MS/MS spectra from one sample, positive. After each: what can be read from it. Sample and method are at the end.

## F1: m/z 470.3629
57.0702/199 (C4H9+)
69.0698/70 (C5H9+)
71.0856/49 (C5H11+)
96.0808/42 (C6H10N+)
152.1435/57 (C10H18N+)
179.1065/88 (C11H15O2+)
198.1489/999 (C11H20NO2+)
219.1746/123 (C15H23O+)
260.2010/79 (C17H26NO+)
314.2480/60 (C21H32NO+ (loss of C9H16O2))
316.2630/71 (C21H34NO+ (loss of C9H14O2))
470.3626/594 (C30H48NO3+ (precursor))
-> Tentative composition C30H48NO3+. Elutes at 231 s.

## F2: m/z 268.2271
55.0546/63 (C4H7+)
57.0701/84 (C4H9+)
69.0700/94 (C5H9+ (loss of C11H21NO2))
81.0700/55 (C6H9+ (loss of C10H21NO2))
83.0855/75 (C6H11+ (loss of C10H19NO2))
85.1011/96 (C6H13+ (loss of C10H17NO2))
95.0853/46 (C7H11+ (loss of C9H19NO2))
98.9842/97
107.0856/54 (C8H11+ (loss of C8H19NO2))
114.1280/49 (C7H16N+ (loss of C9H14O2))
124.0759/142 (C7H10NO+ (loss of C9H20O))
136.0618/555
138.0914/999 (C8H12NO+ (loss of C8H18O))
156.1385/65 (C9H18NO+ (loss of C7H12O))
168.1381/120 (C10H18NO+ (loss of C6H12O))
208.2061/66 (C14H26N+ (loss of C2H4O2))
250.2162/748 (C16H28NO+ (loss of H2O))
268.2275/571 (C16H30NO2+ (precursor))
-> The ion is C16H30NO2+. Elutes at 226 s.

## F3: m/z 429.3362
55.0545/36
57.0702/999 (C4H9+)
72.9374/33
89.9681/36
97.1012/48 (C7H13+)
106.0504/35
121.1017/33
129.1435/37
140.0132/36
145.0650/65 (C10H9O+)
185.1539/206 (C11H21O2+)
203.1438/51 (C14H19O+)
208.0439/30
219.1750/312 (C15H23O+)
223.1697/50 (C14H23O2+)
231.1384/39
257.1908/78 (C18H25O+ (loss of C10H20O2))
313.2532/267 (C22H33O+ (loss of C6H12O2))
373.2736/46 (C24H37O3+ (loss of C4H8))
-> The ion is C28H45O3+. Elutes at 228 s.

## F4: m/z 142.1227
55.0182/60 (C3H3O+ (loss of C5H13N))
55.0546/123 (C4H7+ (loss of C4H9NO))
56.0497/39 (C3H6N+ (loss of C5H10O))
57.0703/69 (C4H9+ (loss of C4H7NO))
58.0654/38 (C3H8N+ (loss of C5H8O))
59.0606/42
60.0446/19 (C2H6NO+ (loss of C6H10))
69.0700/51 (C5H9+ (loss of C3H7NO))
70.0651/51 (C4H8N+ (loss of C4H8O))
70.1029/59
72.0445/93 (C3H6NO+ (loss of C5H10))
72.0809/92 (C4H10N+ (loss of C4H6O))
83.0856/101 (C6H11+ (loss of C2H5NO))
84.0807/67 (C5H10N+ (loss of C3H6O))
86.0602/93 (C4H8NO+ (loss of C4H8))
86.0963/45 (C5H12N+ (loss of C3H4O))
96.0808/48 (C6H10N+ (loss of C2H6O))
97.1013/79 (C7H13+ (loss of CH3NO))
98.0964/19 (C6H12N+ (loss of C2H4O))
100.0506/19
100.0758/19 (C5H10NO+ (loss of C3H6))
100.0868/42
100.1122/20 (C6H14N+ (loss of C2H2O))
101.0709/15
114.0915/88 (C6H12NO+ (loss of C2H4))
118.9675/15
125.0964/36 (C8H13O+ (loss of NH3))
142.1228/999 (C8H16NO+ (precursor))
-> The ion is C8H16NO+. Possibly formed in the source. Elutes at 235 s.

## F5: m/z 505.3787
69.0449/588 (C3H5N2+)
203.1432/225 (C14H19O+)
219.1744/999 (C15H23O+)
287.2123/125 (C18H27N2O+)
505.3790/271 (C33H49N2O2+ (precursor))
-> The ion is C33H49N2O2+. Elutes at 227 s.

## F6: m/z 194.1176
58.0654/77 (C3H8N+ (loss of C8H8O2))
92.0494/12 (C6H6N+ (loss of C5H10O2))
93.0573/17
105.0699/13 (C8H9+ (loss of C3H7NO2))
106.0651/73 (C7H8N+ (loss of C4H8O2))
107.0492/54 (C7H7O+ (loss of C4H9NO))
110.0710/17
111.0919/22
112.0872/23
120.0810/27 (C8H10N+ (loss of C3H6O2))
135.0441/287 (C8H7O2+ (loss of C3H9N))
136.0867/20
137.0473/61
138.0551/67 (C7H8NO2+ (loss of C4H8))
146.0963/12 (C10H12N+ (loss of CH4O2))
148.0762/20 (C9H10NO+ (loss of C2H6O))
148.1120/106 (C10H14N+ (loss of CH2O2))
151.0979/16
152.0707/16 (C8H10NO2+ (loss of C3H6))
152.1177/13
153.1135/22
166.0858/13 (C9H12NO2+ (loss of C2H4))
166.1230/45 (C10H16NO+ (loss of CO))
176.0700/31
176.1073/35 (C11H14NO+ (loss of H2O))
176.1435/57
177.1135/13
194.1175/999 (C11H16NO2+ (precursor))
-> Likely formula C11H15NO2 ([M+H]+, ion C11H16NO2+). Elutes at 238 s.

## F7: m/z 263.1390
57.0702/37 (C4H9+)
69.0448/683 (C3H5N2+ (loss of C11H14O3))
81.0698/21
85.0284/293 (C4H5O2+ (loss of C10H14N2O))
95.0854/23
113.0345/22
135.0914/107 (C8H11N2+ (loss of C6H8O3))
149.0346/25
151.0755/21
153.0910/43 (C9H13O2+ (loss of C5H6N2O))
167.1067/180 (C10H15O2+ (loss of C4H4N2O))
177.0910/249 (C11H13O2+ (loss of C3H6N2O))
179.1177/38 (C10H15N2O+ (loss of C4H4O2))
195.1017/600 (C11H15O3+ (loss of C3H4N2))
203.1180/72 (C12H15N2O+ (loss of C2H4O2))
263.1389/999 (C14H19N2O3+ (precursor))
-> The ion is C14H19N2O3+. Elutes at 226 s.

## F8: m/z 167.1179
56.0498/29 (C3H6N+ (loss of C6H9NO))
59.0608/15 (C2H7N2+ (loss of C7H8O))
69.0448/49 (C3H5N2+ (loss of C6H10O))
70.0289/282 (C3H4NO+ (loss of C6H11N))
70.0652/23 (C4H8N+ (loss of C5H7NO))
79.0542/20 (C6H7+ (loss of C3H8N2O))
81.0700/27 (C6H9+ (loss of C3H6N2O))
83.0604/26 (C4H7N2+ (loss of C5H8O))
93.0698/21 (C7H9+ (loss of C2H6N2O))
98.0965/81 (C6H12N+ (loss of C3H3NO))
107.0603/15 (C6H7N2+ (loss of C3H8O))
107.0857/30 (C8H11+ (loss of CH4N2O))
109.0760/41 (C6H9N2+ (loss of C3H6O))
111.0551/16 (C5H7N2O+ (loss of C4H8))
111.0803/18 (C7H11O+ (loss of C2H4N2))
121.0759/16 (C7H9N2+ (loss of C2H6O))
121.1010/15
124.0507/32
124.0870/26
125.0709/27 (C6H9N2O+ (loss of C3H6))
125.0819/67
125.1073/29 (C7H13N2+ (loss of C2H2O))
139.0863/24 (C7H11N2O+ (loss of C2H4))
149.0234/25
149.0960/15
149.1072/27 (C9H13N2+ (loss of H2O))
150.1022/28
167.1177/999 (C9H15N2O+ (precursor))
-> The ion is C9H15N2O+. Elutes at 236 s.

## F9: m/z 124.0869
56.0499/15 (C3H6N+ (loss of C3H4N2))
68.0496/10 (C4H6N+ (loss of C2H4N2))
80.0496/21 (C5H6N+ (loss of CH4N2))
81.0448/18 (C4H5N2+ (loss of C2H5N))
83.0604/101 (C4H7N2+ (loss of C2H3N))
96.0444/39
96.0806/8
97.0760/16 (C5H9N2+ (loss of HCN))
107.0605/42 (C6H7N2+ (loss of NH3))
124.0869/999 (C6H10N3+ (precursor))
-> The ion is C6H10N3+. Elutes at 234 s.

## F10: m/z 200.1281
55.0545/212 (C4H7+ (loss of C6H11NO3))
57.0701/228 (C4H9+ (loss of C6H9NO3))
67.0544/434 (C5H7+ (loss of C5H11NO3))
69.0335/165 (C4H5O+ (loss of C6H13NO2))
69.0700/344 (C5H9+ (loss of C5H9NO3))
70.0651/232 (C4H8N+ (loss of C6H10O3))
71.0492/171 (C4H7O+ (loss of C6H11NO2))
74.0963/189 (C4H12N+ (loss of C6H6O3))
81.0699/224 (C6H9+ (loss of C4H9NO3))
84.0445/406 (C4H6NO+ (loss of C6H12O2))
85.0649/163 (C5H9O+ (loss of C5H9NO2))
91.0541/153 (C7H7+ (loss of C3H11NO3))
93.0698/217 (C7H9+ (loss of C3H9NO3))
95.0856/999 (C7H11+ (loss of C3H7NO3))
98.0600/198 (C5H8NO+ (loss of C5H10O2))
100.0392/290 (C4H6NO2+ (loss of C6H12O))
109.1012/559 (C8H13+ (loss of C2H5NO3))
112.1119/162 (C7H14N+ (loss of C3H4O3))
119.0857/444 (C9H11+ (loss of CH7NO3))
137.0962/989 (C9H13O+ (loss of CH5NO2))
140.1070/234 (C8H14NO+ (loss of C2H4O2))
154.1226/305 (C9H16NO+ (loss of CH2O2))
155.0813/394
165.0905/171 (C10H13O2+ (loss of H2O + NH3))
166.9856/157
182.1179/362 (C10H16NO2+ (loss of H2O))
183.0765/201
200.1281/539 (C10H18NO3+ (precursor))
-> The ion is C10H18NO3+. Elutes at 226 s.

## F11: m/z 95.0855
54.0342/125
55.0546/222 (C4H7+ (loss of C3H4))
65.0388/72 (C5H5+ (loss of C2H6))
67.0544/884 (C5H7+ (loss of C2H4))
68.0497/120
93.0701/125
95.0856/999 (C7H11+ (precursor))
-> The ion is C7H11+. Elutes at 225 s.

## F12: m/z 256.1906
57.0701/32
73.0649/155 (C4H9O+ (loss of C10H17NO2))
89.0597/83
97.0649/34
105.0699/999 (C8H9+ (loss of C6H17NO3))
135.1016/433 (C6H15O3+ (loss of C8H11N))
-> Likely formula C14H22O3 ([M+NH4]+, ion C14H26NO3+). Elutes at 231 s.
Possible structures for C14H22O3 [M+NH4]+ (probability): CCOCCOCCOC(C)c1ccccc1 (in silico): 15% | other: 85%

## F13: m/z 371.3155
55.0546/321 (C4H7+)
57.0702/333 (C4H9+ (piece *CCCC))
59.0494/42
71.0856/294 (C5H11+)
83.0492/155 (C5H7O+)
101.0598/828 (C5H9O2+)
111.0441/792 (C6H7O2+)
129.0547/999 (C6H9O3+)
147.0653/679 (C6H11O4+)
219.1748/32
-> Putatively Di(2-ethylhexyl) adipate (C22H42O4, [M+H]+): CCCCC(CC)COC(=O)CCCCC(=O)OCC(CC)CCCC. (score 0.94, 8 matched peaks). Elutes at 227 s.

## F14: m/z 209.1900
55.0546/90 (C4H7+ (loss of C10H18O))
57.0702/195 (C4H9+ (loss of C10H16O))
59.0495/84 (C3H7O+ (loss of C11H18))
67.0543/53 (C5H7+ (loss of C9H18O))
69.0336/32 (C4H5O+ (loss of C10H20))
69.0700/91 (C5H9+ (loss of C9H16O))
81.0698/63 (C6H9+ (loss of C8H16O))
83.0491/47 (C5H7O+ (loss of C9H18))
83.0855/185 (C6H11+ (loss of C8H14O))
85.0647/31 (C5H9O+ (loss of C9H16))
85.1011/120 (C6H13+ (loss of C8H12O))
93.0698/82 (C7H9+ (loss of C7H16O))
95.0855/381 (C7H11+ (loss of C7H14O))
97.0648/98 (C6H9O+ (loss of C8H16))
97.1012/34 (C7H13+ (loss of C7H12O))
107.0855/206 (C8H11+ (loss of C6H14O))
109.1012/171 (C8H13+ (loss of C6H12O))
111.0804/103 (C7H11O+ (loss of C7H14))
121.1012/92 (C9H13+ (loss of C5H12O))
123.1168/33 (C9H15+ (loss of C5H10O))
125.0961/344 (C8H13O+ (loss of C6H12))
135.1168/269 (C10H15+ (loss of C4H10O))
139.1120/39 (C9H15O+ (loss of C5H10))
151.1479/34 (C11H19+ (loss of C3H6O))
153.1273/587 (C10H17O+ (loss of C4H8))
167.1431/93 (C11H19O+ (loss of C3H6))
191.1794/77 (C14H23+ (loss of H2O))
209.1898/999 (C14H25O+ (precursor))
-> The ion is C14H25O+. Elutes at 231 s.
Possible structures for C14H26O2 [M+H-H2O]+ (probability): 2,4,7,9-Tetramethyl-5-decyne-4,7-diol, CC(C)CC(C)(O)C#CC(C)(O)CC(C)C: 30% | other: 70%

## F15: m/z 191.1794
55.0546/98 (C4H7+ (loss of C10H16))
57.0702/49 (C4H9+ (loss of C10H14))
69.0700/100 (C5H9+ (loss of C9H14))
79.0543/46 (C6H7+ (loss of C8H16))
83.0856/222 (C6H11+ (loss of C8H12))
91.0543/126 (C7H7+ (loss of C7H16))
93.0699/151 (C7H9+ (loss of C7H14))
95.0855/64 (C7H11+ (loss of C7H12))
105.0700/98 (C8H9+ (loss of C6H14))
107.0856/312 (C8H11+ (loss of C6H12))
109.1013/68 (C8H13+ (loss of C6H10))
119.0856/181 (C9H11+ (loss of C5H12))
120.0935/38
121.1012/333 (C9H13+ (loss of C5H10))
131.0856/60
133.1012/79 (C10H13+ (loss of C4H10))
135.1169/999 (C10H15+ (loss of C4H8))
149.1326/111 (C11H17+ (loss of C3H6))
191.1795/359 (C14H23+ (precursor))
-> The ion is C14H23+. Elutes at 233 s.

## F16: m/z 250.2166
55.0546/63 (C4H7+ (loss of C12H21NO))
57.0702/70 (C4H9+ (loss of C12H19NO))
69.0700/79 (C5H9+ (loss of C11H19NO))
81.0699/52 (C6H9+ (loss of C10H19NO))
83.0856/99 (C6H11+ (loss of C10H17NO))
93.0699/124 (C7H9+ (loss of C9H19NO))
95.0856/64 (C7H11+ (loss of C9H17NO))
96.0808/68 (C6H10N+ (loss of C10H18O))
107.0855/257 (C8H11+ (loss of C8H17NO))
108.0808/46 (C7H10N+ (loss of C9H18O))
109.1012/49 (C8H13+ (loss of C8H15NO))
110.0966/79 (C7H12N+ (loss of C9H16O))
121.1012/117 (C9H13+ (loss of C7H15NO))
122.0965/94 (C8H12N+ (loss of C8H16O))
124.0760/55 (C7H10NO+ (loss of C9H18))
124.1121/82 (C8H14N+ (loss of C8H14O))
135.1169/379 (C10H15+ (loss of C6H13NO))
138.0914/372 (C8H12NO+ (loss of C8H16))
149.1324/66 (C11H17+ (loss of C5H11NO))
152.1434/157 (C10H18N+ (loss of C6H10O))
165.1515/50
166.1592/69 (C11H20N+ (loss of C5H8O))
191.1795/277 (C14H23+ (loss of C2H5NO))
194.1539/47 (C12H20NO+ (loss of C4H8))
208.2060/999 (C14H26N+ (loss of C2H2O))
209.1899/83 (C14H25O+ (loss of C2H3N))
222.1852/67 (C14H24NO+ (loss of C2H4))
250.2166/705 (C16H28NO+ (precursor))
-> The ion is C16H28NO+. Elutes at 234 s.

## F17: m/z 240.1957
55.0545/13 (C4H7+ (loss of C10H19NO2))
57.0702/123 (C4H9+ (loss of C10H17NO2))
59.0494/12 (C3H7O+ (loss of C11H19NO))
67.0544/42 (C5H7+ (loss of C9H19NO2))
69.0701/33 (C5H9+ (loss of C9H17NO2))
72.0808/19 (C4H10N+ (loss of C10H16O2))
81.0699/20 (C6H9+ (loss of C8H17NO2))
83.0855/13 (C6H11+ (loss of C8H15NO2))
84.0443/14 (C4H6NO+ (loss of C10H20O))
85.0649/48 (C5H9O+ (loss of C9H17NO))
95.0856/33 (C7H11+ (loss of C7H15NO2))
97.0649/277 (C6H9O+ (loss of C8H17NO))
98.0599/15 (C5H8NO+ (loss of C9H18O))
109.1012/150 (C8H13+ (loss of C6H13NO2))
110.0603/15 (C6H8NO+ (loss of C8H18O))
126.1278/189 (C8H16N+ (loss of C6H10O2))
127.1118/47 (C8H15O+ (loss of C6H11NO))
137.0962/14 (C9H13O+ (loss of C5H13NO))
144.1383/34 (C8H18NO+ (loss of C6H8O))
154.1224/26 (C9H16NO+ (loss of C5H10O))
155.1069/21 (C9H15O2+ (loss of C5H11N))
164.1432/13 (C11H18N+ (loss of C3H8O2))
193.1587/25 (C13H21O+ (loss of CH5NO))
210.1854/164 (C13H24NO+ (loss of CH2O))
211.1694/137 (C13H23O2+ (loss of CH3N))
222.1121/12
222.1853/48 (C14H24NO+ (loss of H2O))
240.1958/999 (C14H26NO2+ (precursor))
-> The ion is C14H26NO2+. Elutes at 234 s.

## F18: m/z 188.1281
55.0546/292 (C4H7+ (loss of C5H11NO3))
57.0702/88 (C4H9+ (loss of C5H9NO3))
64.9276/135
67.0544/116 (C5H7+ (loss of C4H11NO3))
71.0858/75 (C5H11+ (loss of C4H7NO3))
79.0543/164 (C6H7+ (loss of C3H11NO3))
83.0856/240 (C6H11+ (loss of C3H7NO3))
86.0600/78 (C4H8NO+ (loss of C5H10O2))
93.0698/83 (C7H9+ (loss of C2H9NO3))
97.1013/399 (C7H13+ (loss of C2H5NO3))
99.0804/68 (C6H11O+ (loss of C3H7NO2))
100.1121/174 (C6H14N+ (loss of C3H4O3))
105.9538/78
107.0856/414 (C8H11+ (loss of CH7NO3))
123.9645/194
123.9821/80
124.1122/115 (C8H14N+ (loss of CH2O2 + H2O))
125.0961/404 (C8H13O+ (loss of CH5NO2))
129.0909/134 (C7H13O2+ (loss of C2H5NO))
135.0805/219 (C9H11O+ (loss of 2 H2O + NH3))
142.1227/276 (C8H16NO+ (loss of CH2O2))
146.9804/135
146.9978/179
152.1070/181 (C9H14NO+ (loss of 2 H2O))
153.0909/195 (C9H13O2+ (loss of H2O + NH3))
164.9923/96
165.0079/119
170.1176/999 (C9H16NO2+ (loss of H2O))
-> Likely formula C9H17NO3 ([M+H]+, ion C9H18NO3+). Elutes at 235 s.
Possible structures for C9H17NO3 [M+H]+ (probability): 9-amino-9-oxononanoic acid, NC(=O)CCCCCCCC(=O)O: 31% | 8-amino-7-oxononanoic acid, CC(N)C(=O)CCCCCC(=O)O: 7% | 8-amino-2-methyl-8-oxooctanoic acid, CC(CCCCCC(N)=O)C(=O)O: 5% | other: 57%

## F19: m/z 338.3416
55.0546/343 (C4H7+)
57.0702/391 (C4H9+)
67.0544/132 (C5H7+)
69.0700/505 (C5H9+)
71.0856/196 (C5H11+)
79.0543/66 (C6H7+)
81.0699/210 (C6H9+)
83.0855/379 (C6H11+)
85.1012/70 (C6H13+)
86.0600/67 (C4H8NO+)
93.0699/121 (C7H9+)
95.0855/207 (C7H11+)
97.0650/95 (C6H9O+)
97.1012/301 (C7H13+)
100.0757/111 (C5H10NO+)
107.0854/94 (C8H11+)
109.1012/132 (C8H13+)
111.0805/92 (C7H11O+)
111.1168/128 (C8H15+)
114.0914/104 (C6H12NO+)
121.1012/137 (C9H13+)
123.1170/57 (C9H15+)
128.1069/59 (C7H14NO+)
135.1167/129 (C10H15+)
149.1326/81 (C11H17+ (loss of C11H27NO))
303.3046/202 (C22H39+ (loss of H2O + NH3))
321.3152/333 (C22H41O+ (loss of NH3))
338.3416/999 (C22H44NO+ (precursor))
-> Lipid FA 22:1 amide (C22H43NO, [M+H]+), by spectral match. Elutes at 225 s.

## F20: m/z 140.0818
56.0498/92 (C3H6N+ (loss of C3H4N2O))
57.0450/105 (C2H5N2+ (loss of C4H5NO))
58.0291/139 (C2H4NO+ (loss of C4H6N2))
67.0544/50 (C5H7+ (loss of CH3N3O))
68.0497/52 (C4H6N+ (loss of C2H4N2O))
70.0652/103 (C4H8N+ (loss of C2H2N2O))
74.0965/53
81.0448/45 (C4H5N2+ (loss of C2H5NO))
82.0654/46 (C5H8N+ (loss of CH2N2O))
94.0651/122
95.0493/50
95.0605/71 (C5H7N2+ (loss of CH3NO))
97.0761/45 (C5H9N2+ (loss of HNCO))
98.0713/999 (C4H8N3+ (loss of C2H2O))
98.0967/60
99.0553/190 (C4H7N2O+ (loss of C2H3N))
112.0758/55
116.9720/87
122.0713/507 (C6H8N3+ (loss of H2O))
140.0821/853 (C6H10N3O+ (precursor))
-> Likely formula C6H9N3O ([M+H]+, ion C6H10N3O+). Elutes at 237 s.

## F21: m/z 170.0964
55.0182/13
55.0546/70 (C4H7+ (loss of C8H5N))
57.0702/21
65.0387/15 (C5H5+ (loss of C7H7N))
67.0544/24 (C5H7+ (loss of C7H5N))
69.0701/12
79.0543/36 (C6H7+ (loss of C6H5N))
81.0699/17 (C6H9+ (loss of C6H3N))
83.0855/50
84.0444/28
86.0601/16
92.0495/173 (C6H6N+ (loss of C6H6))
93.0573/252 (C6H7N+•)
97.1012/66
99.0441/23
100.1119/12
107.0856/67
110.0599/12
124.0756/16
124.0865/11
124.1121/36
125.0961/73
135.0805/26
142.1227/29
152.1069/23
153.0703/16 (C12H9+ (loss of NH3))
153.0909/30
170.0964/999 (C12H12N+ (precursor))
-> The ion is C12H12N+. Elutes at 234 s.

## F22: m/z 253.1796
55.0545/47 (C4H7+ (loss of C11H18O3))
57.0702/395 (C4H9+ (loss of C11H16O3))
67.0544/80 (C5H7+ (loss of C10H18O3))
69.0448/75
69.0699/85 (C5H9+ (loss of C10H16O3))
81.0700/103 (C6H9+ (loss of C9H16O3))
83.0605/62
83.0858/48 (C6H11+ (loss of C9H14O3))
91.0544/31
93.0699/58 (C7H9+ (loss of C8H16O3))
95.0491/93 (C6H7O+ (loss of C9H18O2))
95.0855/139 (C7H11+ (loss of C8H14O3))
97.0285/216 (C5H5O2+ (loss of C10H20O))
99.0440/75 (C5H7O2+ (loss of C10H18O))
109.1012/80 (C8H13+ (loss of C7H12O3))
123.0441/148 (C7H7O2+ (loss of C8H18O))
133.1010/33
141.0548/378 (C7H9O3+ (loss of C8H16))
141.0910/31
151.1122/81 (C10H15O+ (loss of C5H10O2))
179.1064/171 (C11H15O2+ (loss of C4H10O))
197.1172/999 (C11H17O3+ (loss of C4H8))
253.1816/212 (C15H25O3+ (precursor))
-> Likely formula C15H24O3 ([M+H]+, ion C15H25O3+). Elutes at 232 s.
Possible structures for C15H24O3 [M+H]+ (probability): 5,7-ditert-butyl-8-oxabicyclo[3.2.1]octane-3,6-dione, CC(C)(C)C1C(=O)C2(C(C)(C)C)CC(=O)CC1O2: 9% | CC(C)(C)CC(=O)C=CC=CC(=O)OC(C)(C)C (in silico): 4% | other: 87%

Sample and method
MS platform: Q Exactive
Run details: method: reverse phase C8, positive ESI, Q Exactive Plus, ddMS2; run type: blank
Data set: Mice GIMap Large-Intestine Positive
MassIVE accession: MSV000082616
